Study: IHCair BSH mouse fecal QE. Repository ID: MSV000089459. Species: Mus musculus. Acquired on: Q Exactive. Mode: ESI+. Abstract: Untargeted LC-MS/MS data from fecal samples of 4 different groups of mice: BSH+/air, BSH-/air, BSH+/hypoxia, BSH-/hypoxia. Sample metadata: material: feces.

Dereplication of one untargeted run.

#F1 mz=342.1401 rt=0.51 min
81.034,241(C5H5O+) 85.029,996(C4H5O2+) 97.029,617(C5H5O2+) 99.044,413(C5H7O2+) 109.029,256(C6H5O2+) 115.039,67(C5H7O3+) 117.055,251(C5H9O3+) 127.039,999(C6H7O3+) 129.055,80(C6H9O3+) 139.039,79(C7H7O3+)
144.066,79 145.050,818(C6H9O4+) 163.060,187(C6H11O5+) 173.045,87(C7H9O5+) 191.055,101(C7H11O6+) 211.060,67(C10H11O5+) 225.077,81(C11H13O5+) 241.071,120(C11H13O6+) 253.071,117(C12H13O6+ (H11NO4 lost)) 271.083,241(C12H15O7+ (H9NO3 lost))
289.092,359(C12H17O8+ (2 H2O + NH3 lost)) 307.102,336(C12H19O9+ (H2O + NH3 lost))
ID: C12H24NO10+; most likely C12H20O10 as [M+NH4]+. No structure assigned. Confidence 0.97.

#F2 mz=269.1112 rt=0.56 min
84.081,17(C5H10N+) 110.071,119 124.037,29(C4H7NNaO2+) 150.053,57(C6H9NNaO2+) 156.077,25 160.076,49 168.063,140(C6H11NNaO3+) 192.066,37(C10H10NO3+ (H8NNaO2 lost)) 205.094,17 206.081,45
207.074,37(C8H12N2NaO3+ (C2H6O2 lost)) 210.076,57(C10H12NO4+ (H6NNaO lost)) 223.108,57 233.090,176 251.101,364(C10H16N2NaO4+ (H2O lost)) 252.083,17 269.111,999(precursor)
ID: C10H18N2NaO5+; most likely C10H18N2O5 as [M+Na]+. No structure assigned. Another ion of the same compound would help confirm this. Confidence 0.93.

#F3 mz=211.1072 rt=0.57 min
82.066,228(C5H8N+) 83.049,72(C5H7O+) 84.045,45(C4H6NO+) 109.076,304(C6H9N2+) 110.060,999(C6H8NO+) 116.071,55(C5H10NO2+ (C5H5NO lost)) 122.071,68 123.045,44(C7H7O2+ (C3H8N2O lost)) 125.071,49(C6H9N2O+ (C4H6O2 lost)) 127.087,553(C6H11N2O+ (C4H4O2 lost))
128.071,132(C6H10NO2+ (C4H5NO lost)) 137.060,46(C8H9O2+ (C2H6N2O lost)) 139.098,80 141.066,68(C6H9N2O2+ (C4H6O lost)) 151.059,138 151.087,468(C8H11N2O+ (C2H4O2 lost)) 152.071,425(C8H10NO2+ (C2H5NO lost)) 165.102,70(C9H13N2O+ (CH2O2 lost)) 169.097,746(C8H13N2O2+ (C2H2O lost)) 193.061,70
193.097,84(C10H13N2O2+ (H2O lost)) 211.108,595(precursor)
ID: Ion formula C10H15N2O3+; adduct and structure open. Confidence 0.99.

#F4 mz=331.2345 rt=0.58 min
84.045,62(C4H6NO+) 84.081,591(C5H10N+) 86.097,664(C5H12N+) 100.076,60 110.072,71(C5H8N3+) 116.071,56(C5H10NO2+) 122.071,46 126.055,46 128.071,45(C6H10NO2+) 129.103,555(C6H13N2O+)
130.086,690(C6H12NO2+) 133.061,54 147.113,999(C6H15N2O2+) 150.056,55 151.058,54 157.134,922(C8H17N2O+) 171.149,119 185.129,103(C9H17N2O2+) 187.108,74 216.099,44
260.197,119(C12H26N3O3+ (C3H5NO lost)) 331.234,984(precursor)
ID: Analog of isoleucylisoleucyllysine (CCC(C)C(N)C(=O)NC(C(=O)NC(CCCCN)C(=O)O)C(C)CC); mass difference -42.0470, -C3H6. 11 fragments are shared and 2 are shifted. Formula C15H30N4O4, [M+H]+. The formula is firmer than the structure.

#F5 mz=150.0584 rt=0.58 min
87.027,94(C4H7S+ (CH5NO2 lost)) 102.055,276(C4H8NO2+ (CH4S lost)) 104.053,999(C4H10NS+ (CH2O2 lost)) 133.032,839(C5H9O2S+ (NH3 lost)) 150.058,152(precursor)
ID: Ion formula C5H12NO2S+; adduct and structure open. Class: Carboxylic acids and derivatives. Confidence 1.00.

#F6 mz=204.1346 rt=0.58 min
117.055,19(C5H9O3+ (C3H9N3 lost)) 134.081,114(C5H12NO3+ (C3H6N2 lost)) 158.129,316(C7H16N3O+ (CH2O2 lost)) 204.135,999(precursor)
ID: C8H18N3O3+; most likely C8H17N3O3 as [M+H]+. No structure assigned. Confidence 0.95.
Possible structures for C8H17N3O3 [M+H]+ (probability): CN=C(NC)NCCCC(O)C(=O)O (in silico) 22%; not listed 78%

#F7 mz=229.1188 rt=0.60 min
82.065,195(C5H8N+) 109.076,221(C6H9N2+) 110.060,799(C6H8NO+) 123.055,63(C6H7N2O+) 124.076,60(C7H10NO+) 125.071,122(C6H9N2O+) 127.087,448(C6H11N2O+) 128.071,165(C6H10NO2+) 142.087,314(C7H12NO2+ (C3H5NO2 lost)) 151.087,536(C8H11N2O+ (C2H6O3 lost))
152.071,454(C8H10NO2+ (C2H7NO2 lost)) 169.097,999(C8H13N2O2+ (C2H4O2 lost)) 170.082,45(C8H12NO3+ (C2H5NO lost)) 193.097,52(C10H13N2O2+ (2 H2O lost)) 211.108,539(C10H15N2O3+ (H2O lost)) 229.118,137(precursor)
ID: Ion formula C10H17N2O4+; adduct and structure open. Confidence 1.00.
Possible structures for C10H18N2O5 [M+H-H2O]+ (probability): CC(=O)NC1C(O)OC(C)C(O)C1NC(C)=O 5%; 2,4-diacetamido-2,4,6-trideoxy-altrose, CC(=O)NC1C(C)OC(O)C(NC(C)=O)C1O 5%; not listed 90%

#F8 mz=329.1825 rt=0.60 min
87.055,861(C3H7N2O+) 99.092,116(C5H11N2+) 100.076,999(C5H10NO+) 116.071,270(C5H10NO2+) 125.071,42(C6H9N2O+) 133.060,41(C4H9N2O3+) 151.087,78(C8H11N2O+) 171.077,245(C7H11N2O3+) 186.124,255(C8H16N3O2+) 187.108,133(C8H15N2O3+)
195.076,469(C9H11N2O3+) 196.061,506(C9H10NO4+) 196.108,142(C9H14N3O2+) 197.092,216(C9H13N2O3+) 212.103,279(C9H14N3O3+) 213.087,461(C9H13N2O4+) 214.119,160(C9H16N3O3+) 230.114,472(C9H16N3O4+ (C5H9NO lost)) 232.129,83(C9H18N3O4+ (C5H7NO lost)) 312.155,77(C14H22N3O5+ (NH3 lost))
329.182,551(precursor)
ID: C14H25N4O5+; most likely C14H24N4O5 as [M+H]+. No structure assigned. Confidence 1.00.
Possible structures for C14H24N4O5 [M+H]+ (probability): Val-Asn-Pro, CC(C)C(N)C(=O)NC(CC(N)=O)C(=O)N1CCCC1C(=O)O 15%; NCCCCC(=O)NC(CC(N)=O)C(=O)N1CCCC1C(=O)O (in silico) 8%; not listed 77%

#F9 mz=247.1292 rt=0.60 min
82.066,80(C5H8N+) 84.045,68(C4H6NO+) 86.097,999(C5H12N+) 102.055,53(C4H8NO2+) 109.076,90(C6H9N2+) 110.060,408(C6H8NO+) 125.071,162(C6H9N2O+) 127.087,201(C6H11N2O+) 128.071,74(C6H10NO2+) 130.050,51(C5H8NO3+)
151.087,309(C8H11N2O+ (C2H8O4 lost)) 152.071,255(C8H10NO2+ (C2H9NO3 lost)) 167.082,116(C8H11N2O2+ (C2H8O3 lost)) 169.097,672(C8H13N2O2+ (C2H6O3 lost)) 193.098,54(C10H13N2O2+ (3 H2O lost)) 211.108,886(C10H15N2O3+ (2 H2O lost)) 229.118,136(C10H17N2O4+ (H2O lost)) 247.130,201(precursor)
ID: C10H19N2O5+; most likely C10H18N2O5 as [M+H]+. No structure assigned. Confidence 0.97.
Possible structures for C10H18N2O5 [M+H]+ (probability): 2,4-diacetamido-2,4,6-trideoxy-altrose, CC(=O)NC1C(C)OC(O)C(NC(C)=O)C1O 44%; CC(=O)NC1C(O)OC(C)C(O)C1NC(C)=O 10%; CC(=O)NC(C(O)O)C1OC(C)C1NC(C)=O 4%; CC(=O)N(C(C)=O)C1C(O)OC(C)C(N)C1O 3%; not listed 39%

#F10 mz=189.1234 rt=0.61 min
118.086,999(C5H12NO2+ (C3H5NO lost)) 126.055,65(C6H8NO2+ (C2H9NO lost)) 143.118,317(C7H15N2O+ (CH2O2 lost)) 189.124,122(precursor)
ID: C8H17N2O3+; most likely C8H16N2O3 as [M+H]+. No structure assigned. Class: Carboxylic acids and derivatives. Confidence 0.97.
Possible structures for C8H16N2O3 [M+H]+ (probability): Ala-Val, CC(N)C(=O)NC(C(=O)O)C(C)C 17%; not listed 83%

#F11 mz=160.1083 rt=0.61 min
82.065,19(C5H8N+ (CH6N2O2 lost)) 83.049,22(C5H7O+ (CH7N3O lost)) 100.076,250(C5H10NO+ (CH4N2O lost)) 101.060,436(C5H9O2+ (CH5N3 lost)) 112.076,23 113.964,209 118.086,75(C5H12NO2+ (CH2N2 lost)) 131.974,44 141.959,27 143.082,23(C6H11N2O2+ (NH3 lost))
160.108,999(precursor)
ID: C6H14N3O2+; most likely C6H13N3O2 as [M+H]+. No structure assigned. Class: Carboxylic acids and derivatives. Confidence 0.96.
Possible structures for C6H13N3O2 [M+H]+ (probability): Guanidinobutyric acid methyl ester, COC(=O)CCCNC(=N)N 36%; delta-guanidinovaleric acid, N=C(N)NCCCCC(=O)O 7%; not listed 57%

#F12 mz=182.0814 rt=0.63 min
91.054,74(C7H7+ (C2H5NO3 lost)) 119.049,227(C8H7O+ (CH5NO2 lost)) 123.044,356(C7H7O2+ (C2H5NO lost)) 136.076,999(C8H10NO+ (CH2O2 lost)) 147.044,208(C9H7O2+ (H2O + NH3 lost)) 165.055,478(C9H9O3+ (NH3 lost)) 182.081,54(precursor)
ID: Level 2: Tyrosine | C9H11NO3 | [M+H]+ | NC(Cc1ccc(O)cc1)C(=O)O. Belongs to Organic acids and derivatives > Carboxylic acids and derivatives.

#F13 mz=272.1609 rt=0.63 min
100.076,142(C5H10NO+) 112.076,42(C6H10NO+) 116.071,605(C5H10NO2+) 126.066,44(C5H8N3O+) 127.087,73(C6H11N2O+) 140.071,64(C7H10NO2+) 157.097,125(C7H13N2O2+) 158.081,85(C7H12NO3+) 173.092,999(C7H13N2O3+ (C5H9NO lost)) 255.134,403(C12H19N2O4+ (NH3 lost))
272.161,403(precursor)
ID: C12H22N3O4+; most likely C12H21N3O4 as [M+H]+. No structure assigned. Class: Carboxylic acids and derivatives. Confidence 1.00.

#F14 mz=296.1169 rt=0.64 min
83.049,57(C5H7O+) 88.040,337(C3H6NO2+) 104.053,219(C4H10NS+) 111.044,82(C6H7O2+) 127.063,342 129.055,70(C6H9O3+) 133.032,430(C5H9O2S+) 145.074,62 150.059,478(C5H12NO2S+) 162.059,147(C6H12NO2S+)
166.087,45(C9H12NO2+) 168.066,62(C8H10NO3+) 184.097,49(C9H14NO3+) 192.070,43(C7H14NO3S+) 196.080,81(C10H14NOS+) 204.087,100(C8H14NO5+ (C3H8OS lost)) 214.090,115(C10H16NO2S+ (CH6O4 lost)) 232.101,160(C10H18NO3S+ (CH2O2 + H2O lost)) 242.085,54(C11H16NO3S+ (3 H2O lost)) 260.096,936(C11H18NO4S+ (2 H2O lost))
278.106,999(C11H20NO5S+ (H2O lost)) 296.117,120(precursor)
ID: C11H22NO6S+; most likely C11H21NO6S as [M+H]+. No structure assigned. Confidence 0.95.
Possible structures for C11H21NO6S [M+H]+ (probability): CSCCC(NCC1(O)OC(C)C(O)C1O)C(=O)O (in silico) 15%; CSCCC(NC1OC(C)C(O)C(O)C1O)C(=O)O (in silico) 4%; not listed 81%

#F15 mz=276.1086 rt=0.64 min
84.045,112(C4H6NO+) 86.097,295(C5H12N+) 88.040,84(C3H6NO2+) 126.055,262(C6H8NO2+) 128.071,98(C6H10NO2+) 132.102,82(C6H14NO2+) 133.032,120 138.055,999(C7H8NO2+) 140.071,93(C7H10NO2+) 144.066,229(C6H10NO3+)
145.061,63 150.059,65 168.066,196(C8H10NO3+) 171.077,88 177.088,93 186.077,106(C8H12NO4+ (C3H6O3 lost)) 187.108,84 213.087,91 230.138,251 232.154,324
258.134,304 276.113,67
ID: Ion formula C11H18NO7+; adduct and structure open. Confidence 0.99.
Possible structures (probability): CC(O)=NC1C2OCC(O2)C(O)C1OC(C)C(=O)O as [M+H]+ 18%; N-Acetylmuramic Acid, CC(=O)NC1C(O)OC(CO)C(O)C1OC(C)C(=O)O as [M+H-H2O]+ 16%; not listed 66%

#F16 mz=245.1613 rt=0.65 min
84.045,15(C4H6NO+) 84.081,21(C5H10N+) 86.097,20(C5H12N+) 88.087,22(C3H10N3+) 100.076,27(C5H10NO+) 112.076,38(C6H10NO+) 114.055,17(C5H8NO2+) 114.092,59(C6H12NO+) 115.087,224(C5H11N2O+) 116.071,119(C5H10NO2+)
127.087,23(C6H11N2O+) 139.087,31(C7H11N2O+) 157.097,183(C7H13N2O2+ (C3H8N2O lost)) 158.081,329(C7H12NO3+ (C3H9N3 lost)) 158.129,14(C7H16N3O+ (C3H5NO2 lost)) 172.108,75(C7H14N3O2+ (C3H7NO lost)) 175.108,177(C7H15N2O3+ (C3H6N2 lost)) 203.151,92(C8H19N4O2+ (C2H2O lost)) 214.119,116(C9H16N3O3+ (CH5N lost)) 245.161,999(precursor)
ID: C10H21N4O3+; most likely C10H20N4O3 as [M+H]+. No structure assigned. Class: Carboxylic acids and derivatives. Confidence 0.98.
Possible structures for C10H20N4O3 [M+H]+ (probability): CN=C(NC)NCCCC(NC(C)=O)C(=O)O (in silico) 23%; not listed 77%

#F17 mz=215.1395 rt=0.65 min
100.076,44(C5H10NO+) 116.071,397(C5H10NO2+ (C5H9NO lost)) 198.113,999(C10H16NO3+ (NH3 lost)) 215.139,246(precursor)
ID: C10H19N2O3+; most likely C10H18N2O3 as [M+H]+. No structure assigned. Class: Carboxylic acids and derivatives. Confidence 1.00.

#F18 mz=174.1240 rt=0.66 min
86.060,42(C4H8NO+ (C3H8N2O lost)) 87.044,197(C4H7O2+ (C3H9N3 lost)) 88.087,22(C3H10N3+ (C4H6O2 lost)) 104.071,116(C4H10NO2+ (C3H6N2 lost)) 110.060,9(C6H8NO+ (CH8N2O lost)) 114.055,13(C5H8NO2+ (C2H8N2 lost)) 125.071,28(C6H9N2O+ (CH7NO lost)) 128.071,14(C6H10NO2+ (CH6N2 lost)) 143.082,51(C6H11N2O2+ (CH5N lost)) 156.066,22
174.124,999(precursor)
ID: C7H16N3O2+; most likely C7H15N3O2 as [M+H]+. No structure assigned. Class: Carboxylic acids and derivatives. Confidence 0.97.
Possible structures for C7H15N3O2 [M+H]+ (probability): CN=C(NC)NCCCC(=O)O (in silico) 23%; not listed 77%

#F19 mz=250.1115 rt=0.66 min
87.027,46(C4H7S+) 88.039,67(C3H6NO2+) 100.076,92(C5H10NO+) 118.087,88(C5H12NO2+) 133.032,579(C5H9O2S+) 148.062,30 156.102,199(C8H14NO2+ (C2H6O2S lost)) 158.082,64(C7H12NO3+ (C3H8OS lost)) 162.059,54(C6H12NO2S+ (C4H8O2 lost)) 204.106,739(C9H18NO2S+ (CH2O2 lost))
232.082,237 232.102,51 250.112,999(precursor)
ID: C10H20NO4S+; most likely C10H19NO4S as [M+H]+. No structure assigned. Class: Carboxylic acids and derivatives. Confidence 0.99.

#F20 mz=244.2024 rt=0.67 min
100.076,789(C5H10NO+) 114.091,325(C6H12NO+) 128.107,96(C7H14NO+) 227.176,57(C12H23N2O2+ (NH3 lost)) 244.202,999(precursor)
ID: C12H26N3O2+; most likely C12H25N3O2 as [M+H]+. No structure assigned. Class: Carboxylic acids and derivatives. Confidence 0.96.
Possible structures for C12H25N3O2 [M+H]+ (probability): CCC(=O)NCCCCNCCCNC(C)=O (in silico) 11%; CCC(=O)NCCCNCCCCNC(C)=O (in silico) 5%; not listed 84%

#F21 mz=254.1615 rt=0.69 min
98.060,20(C5H8NO+) 125.071,24(C6H9N2O+) 126.022,47 163.076,186 166.134,42(C9H16N3+ (C2H4N2O2 lost)) 167.118,94(C9H15N2O+ (C2H5N3O lost)) 190.086,34 194.129,440(C10H16N3O+ (CH4N2O lost)) 195.113,476(C10H15N2O2+ (CH5N3 lost)) 208.064,56
208.096,30 220.109,35 236.059,64 237.135,63(C11H17N4O2+ (NH3 lost)) 254.161,999(precursor)
ID: Ion formula C11H20N5O2+; adduct and structure open. Class: Carboxylic acids and derivatives. Confidence 0.98.

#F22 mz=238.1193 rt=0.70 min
81.045,72(C4H5N2+) 116.071,172(C5H10NO2+) 123.055,999(C6H7N2O+) 141.066,98(C6H9N2O2+ (C5H7NO lost)) 238.119,290(precursor)
ID: C11H16N3O3+; most likely C11H15N3O3 as [M+H]+. No structure assigned. Class: Carboxylic acids and derivatives. Confidence 0.98.
Possible structures for C11H15N3O3 [M+H]+ (probability): O=C(O)C1CCCN1C(=O)CCc1c[nH]cn1 (in silico) 21%; not listed 79%

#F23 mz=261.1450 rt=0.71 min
85.029,57(C4H5O2+) 86.097,999(C5H12N+) 99.044,51 130.050,60(C5H8NO3+) 148.061,296(C5H10NO4+) 261.148,213(precursor)
ID: Level 3: C11H20N2O5 | [M+H]+ | Leu-Glu or isomer | CC(C)CC(N)C(=O)NC(CCC(=O)O)C(=O)O The spectrum does not separate it from Isoleucylglutamate (CCC(C)C(N)C(=O)NC(CCC(=O)O)C(=O)O). (Organic acids and derivatives / Carboxylic acids and derivatives)

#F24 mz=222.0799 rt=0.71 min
85.029,44(C4H5O2+) 88.039,115(C3H6NO2+) 128.071,999(C6H10NO2+ (C2H6O2S lost)) 133.032,303(C5H9O2S+ (C3H7NO2 lost)) 145.050,176(C6H9O4+ (C2H7NS lost)) 176.074,749(C7H14NO2S+ (CH2O2 lost)) 205.053,45(C8H13O4S+ (NH3 lost)) 222.080,121(precursor)
ID: C8H16NO4S+; most likely C8H15NO4S as [M+H]+. No structure assigned. Class: Carboxylic acids and derivatives. Confidence 0.99.

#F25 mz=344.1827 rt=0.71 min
100.076,62(C5H10NO+) 148.060,41(C5H10NO4+) 245.114,999(C10H17N2O5+ (C5H9NO lost)) 327.156,461(C15H23N2O6+ (NH3 lost)) 344.182,445(precursor)
ID: C15H26N3O6+; most likely C15H25N3O6 as [M+H]+. No structure assigned. Class: Carboxylic acids and derivatives. Confidence 0.93.
